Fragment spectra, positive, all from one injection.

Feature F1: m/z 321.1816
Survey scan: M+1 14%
321.1790 (227, C17H25N2O4+ precursor), 303.1711 (485, C17H23N2O3+ (loss of H2O)), 293.1876 (168, C16H25N2O3+ (loss of CO)), 275.1758 (352, C16H23N2O2+ (loss of CH2O2)), 261.1611 (39), 217.9845 (31), 196.0970 (364, C10H14NO3+ (loss of C7H11NO)), 178.0866 (638, C10H12NO2+ (loss of C7H13NO2)), 168.1022 (999, C9H14NO2+ (loss of C8H11NO2)), 150.0916 (696, C9H12NO+ (loss of C8H13NO3)), 136.0763 (139, C8H10NO+ (loss of C9H15NO3)), 126.0915 (344, C7H12NO+ (loss of C10H13NO3)), 108.0810 (392, C7H10N+), 83.0857 (183, C6H11+), 55.0547 (52, C4H7+)
Assignment: C17H25N2O4+; most likely C17H24N2O4 as [M+H]+. No structure assigned. (p = 0.92). Elutes at 152 s. Collision energy 30.

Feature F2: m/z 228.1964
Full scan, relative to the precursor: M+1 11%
228.1987 (241, C13H26NO2+ precursor), 211.1697 (69, C13H23O2+ (loss of NH3)), 193.1593 (414, C13H21O+ (loss of H2O + NH3)), 175.1487 (743, C13H19+ (loss of 2 H2O + NH3)), 170.0277 (75), 164.1495 (40), 151.1486 (202, C11H19+ (loss of C2H7NO2)), 149.1326 (45, C11H17+ (loss of C2H9NO2)), 147.1168 (75, C11H15+ (loss of C2H11NO2)), 141.0007 (162), 137.0959 (60), 133.1017 (185, C10H13+ (loss of C3H13NO2)), 123.1174 (67, C9H15+ (loss of C4H11NO2)), 119.0857 (151, C9H11+ (loss of C4H15NO2)), 111.0810 (145, C7H11O+ (loss of C6H15NO)), 109.1015 (613, C8H13+ (loss of C5H13NO2)), 107.0849 (47, C8H11+ (loss of C5H15NO2)), 100.1121 (60, C6H14N+ (loss of C7H12O2)), 97.1013 (317, C7H13+ (loss of C6H13NO2)), 97.0650 (82, C6H9O+ (loss of C7H17NO)), 95.0857 (999, C7H11+ (loss of C6H15NO2)), 93.0701 (54, C7H9+ (loss of C6H17NO2)), 83.0857 (412, C6H11+ (loss of C7H15NO2)), 81.0701 (444, C6H9+ (loss of C7H17NO2)), 71.0494 (82, C4H7O+ (loss of C9H19NO)), 69.0702 (219, C5H9+ (loss of C8H17NO2)), 67.0544 (299, C5H7+ (loss of C8H19NO2)), 55.0547 (192, C4H7+ (loss of C9H19NO2))
Assignment: The ion is C13H26NO2+. (p = 1.00). Elutes at 151 s. Collision energy 30.

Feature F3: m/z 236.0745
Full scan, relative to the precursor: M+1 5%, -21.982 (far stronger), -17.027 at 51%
231.2386 (54), 219.0479 (999, C12H11O2S+ (loss of NH3)), 198.7811 (76), 198.7635 (66), 141.0005 (226, C6H5O2S+ (loss of C6H9N)), 95.0490 (77, C6H7O+ (loss of C6H7NOS)), 59.9446 (50)
Assignment: Best structure, with high confidence: Diphenylsulfone, O=S(=O)(c1ccccc1)c1ccccc1 (C12H10O2S, [M+NH4]+). (p = 0.94). Elutes at 151 s. Collision energy 30.
Structure candidates for C12H10O2S [M+NH4]+, most likely first: Diphenylsulfone, O=S(=O)(c1ccccc1)c1ccccc1 0.94; not listed 0.06

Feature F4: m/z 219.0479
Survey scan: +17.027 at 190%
219.0480 (969, C12H11O2S+ precursor), 203.1436 (18), 197.2022 (106), 141.0008 (999, C6H5O2S+ (loss of C6H6)), 105.0450 (233), 95.0494 (735, C6H7O+ (loss of C6H4OS)), 89.0597 (72), 77.0386 (58, C6H5+ (loss of C6H6O2S)), 57.0702 (33), 53.0390 (206, C4H5+ (loss of C8H6O2S))
Assignment: C12H11O2S+; most likely C12H10O2S as [M+H]+. No structure assigned. (p = 1.00). Elutes at 151 s. Collision energy 30.
Structure candidates for C12H10O2S [M+H]+, most likely first: Diphenylsulfone, O=S(=O)(c1ccccc1)c1ccccc1 0.45; not listed 0.55

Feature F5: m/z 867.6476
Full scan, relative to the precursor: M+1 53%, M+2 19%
434.3280 (46, C26H44NO4+), 416.3167 (999, C26H42NO3+), 341.2849 (193, C24H37O+), 323.2742 (189, C24H35+), 226.1452 (15), 215.1794 (15), 213.1641 (20), 189.1637 (17), 187.1485 (17), 161.1328 (15), 159.1171 (14), 158.0815 (16), 149.1329 (21), 135.1172 (26), 109.1014 (17), 95.0856 (20), 85.0648 (22), 81.0703 (14), 76.0395 (184, C2H6NO2+)
Assignment: The ion is C52H87N2O8+. (p = 1.00). Elutes at 151 s. Collision energy 30.

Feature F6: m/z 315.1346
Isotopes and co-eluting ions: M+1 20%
315.1338 (187, C17H19N2O4+ precursor), 287.1393 (14), 283.1085 (215, C16H15N2O3+ (loss of CH4O)), 255.1133 (999, C15H15N2O2+ (loss of C2H4O2)), 241.0977 (66, C14H13N2O2+ (loss of C3H6O2)), 240.0892 (50), 238.0872 (15), 227.1183 (105, C14H15N2O+ (loss of C3H4O3)), 227.0816 (22), 210.0918 (19)
Assignment: C17H19N2O4+; most likely C17H18N2O4 as [M+H]+. No structure assigned. (p = 0.83). Elutes at 153 s. Collision energy 30.

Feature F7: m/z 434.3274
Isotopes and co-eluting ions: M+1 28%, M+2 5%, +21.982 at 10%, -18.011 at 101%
416.3167 (999, C26H42NO3+ (loss of H2O)), 341.2845 (420, C24H37O+ (loss of C2H7NO3)), 323.2739 (411, C24H35+ (loss of C2H9NO4)), 252.1600 (33, C14H22NO3+ (loss of C12H22O)), 241.1949 (53, C18H25+ (loss of C8H19NO4)), 227.1805 (57, C17H23+), 215.1797 (37, C16H23+), 213.1640 (80, C16H21+), 201.1641 (32, C15H21+), 189.1641 (42, C14H21+), 187.1487 (44, C14H19+), 177.1284 (52), 175.1481 (39, C13H19+), 163.1485 (54, C12H19+), 161.1330 (59, C12H17+), 159.1169 (44, C12H15+), 158.0815 (49, C7H12NO3+), 149.1329 (83, C11H17+), 147.1170 (46, C11H15+), 135.1172 (100, C10H15+), 133.1012 (31, C10H13+), 121.1015 (55, C9H13+), 109.1014 (60, C8H13+), 107.0856 (59, C8H11+), 95.0858 (64, C7H11+), 85.0651 (84, C5H9O+), 81.0700 (61, C6H9+), 76.0395 (544, C2H6NO2+)
Assignment: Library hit: Glycolithocholic acid; C26H43NO4; [M+H]+; CC(CCC(=O)NCC(=O)O)C1CCC2C3CCC4CC(O)CCC4(C)C3CCC12C. Elutes at 153 s. Collision energy 30.

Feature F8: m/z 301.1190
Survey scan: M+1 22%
301.1187 (502, C16H17N2O4+ precursor), 283.1085 (131, C16H15N2O3+ (loss of H2O)), 273.1244 (12), 257.1272 (12), 255.1132 (999, C15H15N2O2+ (loss of CH2O2)), 241.0970 (115, C14H13N2O2+ (loss of C2H4O2)), 240.0901 (20), 227.1185 (80, C14H15N2O+ (loss of C2H2O3)), 227.0820 (20), 210.0913 (15), 165.0552 (77, C9H9O3+ (loss of C7H8N2O)), 148.0754 (22), 147.0447 (63, C9H7O2+ (loss of C7H10N2O2)), 137.0712 (90, C7H9N2O+ (loss of C9H8O3)), 123.0446 (81, C7H7O2+ (loss of C9H10N2O2)), 122.1511 (11), 119.0492 (44, C8H7O+ (loss of C8H10N2O3))
Assignment: C16H17N2O4+; most likely C16H16N2O4 as [M+H]+. No structure assigned. (p = 0.84). Elutes at 151 s. Collision energy 30.
Structure candidates for C16H16N2O4 [M+H]+, most likely first: C=CC1=C(C)C(=CC2=C(C)C(=CCC(=O)O)C(=O)N2)NC1=O (in silico) 0.05; C=CC1=C(C)C(=O)NC1=CC1=C(C)C(=CCC(=O)O)C(=O)N1 (in silico) 0.05; not listed 0.90

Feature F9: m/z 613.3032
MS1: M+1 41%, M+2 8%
613.3029 (548, C35H41N4O6+ precursor), 596.2767 (926, C35H38N3O6+ (loss of NH3)), 564.2469 (76), 522.2384 (89), 509.2334 (60), 490.2127 (149), 472.2034 (39), 470.2063 (36), 440.2192 (34), 435.1953 (40), 315.1696 (88), 314.1603 (46), 313.1553 (917, C18H21N2O3+), 311.1411 (42), 301.1555 (129, C17H21N2O3+), 300.1462 (127), 299.1397 (999, C17H19N2O3+), 296.1292 (212, C18H18NO3+), 281.1292 (45, C17H17N2O2+), 271.1455 (35), 267.1133 (237, C16H15N2O2+), 257.1307 (39), 241.1342 (72, C15H17N2O+), 239.1187 (89, C15H15N2O+), 236.1084 (63, C16H14NO+), 227.1182 (81, C14H15N2O+), 225.1027 (109, C14H13N2O+), 180.1025 (145, C10H14NO2+)
Assignment: C35H41N4O6+; most likely C35H40N4O6 as [M+H]+. No structure assigned. (p = 0.96). Elutes at 151 s. Collision energy 30.
Structure candidates for C35H40N4O6 [M+H]+, most likely first: C=CC1=C(C)C(=Cc2[nH]c(CC3N=C(C=C4NC(=O)C(C)=C4C=C)C(C)=C3CCC(=O)OC)c(CCC(=O)OC)c2C)NC1=O (in silico) 0.13; not listed 0.87

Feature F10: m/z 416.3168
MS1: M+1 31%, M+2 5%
416.3167 (999, C26H42NO3+ precursor), 341.2845 (493, C24H37O+ (loss of C2H5NO2)), 323.2740 (569, C24H35+ (loss of C2H7NO3)), 241.1957 (64, C18H25+ (loss of C8H17NO3)), 229.1954 (71, C17H25+ (loss of C9H17NO3)), 227.1798 (83, C17H23+ (loss of C9H19NO3)), 215.1801 (78, C16H23+), 213.1642 (126, C16H21+), 201.1641 (64, C15H21+), 189.1642 (80, C14H21+), 187.1485 (80, C14H19+), 177.1279 (78, C12H17O+), 163.1483 (87, C12H19+), 161.1327 (93, C12H17+), 159.1171 (76, C12H15+), 158.0816 (77, C7H12NO3+), 149.1328 (123, C11H17+), 147.1171 (91, C11H15+), 135.1171 (172, C10H15+), 133.1014 (76, C10H13+), 121.1014 (110, C9H13+), 119.0858 (63, C9H11+), 109.1014 (100, C8H13+), 107.0857 (110, C8H11+), 95.0857 (122, C7H11+), 85.0649 (154, C5H9O+), 81.0700 (132, C6H9+), 76.0394 (945, C2H6NO2+)
Assignment: The ion is C26H42NO3+. Possibly formed in the source. (p = 1.00). Elutes at 153 s. Collision energy 30.

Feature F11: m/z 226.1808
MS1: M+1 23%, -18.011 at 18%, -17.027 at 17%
226.1805 (999, C13H24NO2+ precursor), 209.1541 (293, C13H21O2+ (loss of NH3)), 208.1704 (79, C13H22NO+ (loss of H2O)), 191.1434 (363, C13H19O+ (loss of H2O + NH3)), 181.1577 (70), 180.1749 (373, C12H22N+ (loss of CH2O2)), 173.1326 (826, C13H17+ (loss of 2 H2O + NH3)), 163.1481 (485, C12H19+ (loss of CH5NO2)), 149.1330 (201, C11H17+ (loss of C2H7NO2)), 147.1169 (120, C11H15+ (loss of C2H9NO2)), 135.1171 (60, C10H15+ (loss of C3H9NO2)), 131.0856 (295, C10H11+ (loss of C3H13NO2)), 125.0963 (58, C8H13O+ (loss of C5H11NO)), 121.1013 (238, C9H13+ (loss of C4H11NO2)), 111.0806 (67, C7H11O+ (loss of C6H13NO)), 109.1010 (67, C8H13+ (loss of C5H11NO2)), 107.0857 (456, C8H11+ (loss of C5H13NO2)), 97.1013 (76, C7H13+ (loss of C6H11NO2)), 97.0650 (216, C6H9O+ (loss of C7H15NO)), 95.0857 (680, C7H11+ (loss of C6H13NO2)), 93.0701 (376, C7H9+ (loss of C6H15NO2)), 91.0544 (87, C7H7+ (loss of C6H17NO2)), 85.0649 (60, C5H9O+ (loss of C8H15NO)), 83.0856 (232, C6H11+ (loss of C7H13NO2)), 81.0700 (828, C6H9+ (loss of C7H15NO2)), 79.0544 (197, C6H7+ (loss of C7H17NO2)), 69.0699 (93, C5H9+ (loss of C8H15NO2)), 67.0544 (307, C5H7+ (loss of C8H17NO2))
Assignment: The ion is C13H24NO2+. (p = 0.99). Elutes at 152 s. Collision energy 30.

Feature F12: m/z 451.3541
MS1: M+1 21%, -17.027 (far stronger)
416.3172 (999, C26H42NO3+ (loss of H2O + NH3)), 374.2161 (77), 341.2840 (108, C24H37O+ (loss of C2H10N2O3)), 323.2749 (103, C24H35+ (loss of C2H12N2O4)), 251.2900 (92), 100.8711 (73), 76.0393 (122, C2H6NO2+), 60.0006 (78)
Assignment: The ion is C26H47N2O4+. (p = 1.00). Elutes at 153 s. Collision energy 30.

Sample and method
Species: Homo sapiens
Mass spectrometer: Thermo Q Exactive Plus Orbitrap
Study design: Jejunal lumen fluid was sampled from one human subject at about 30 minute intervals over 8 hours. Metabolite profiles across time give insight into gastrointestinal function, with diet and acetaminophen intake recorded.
Method: HILIC, positive mode
Time: time point 3
Material: jejunum lumen supernatant
Sample metadata: factor: Time point 3
Project: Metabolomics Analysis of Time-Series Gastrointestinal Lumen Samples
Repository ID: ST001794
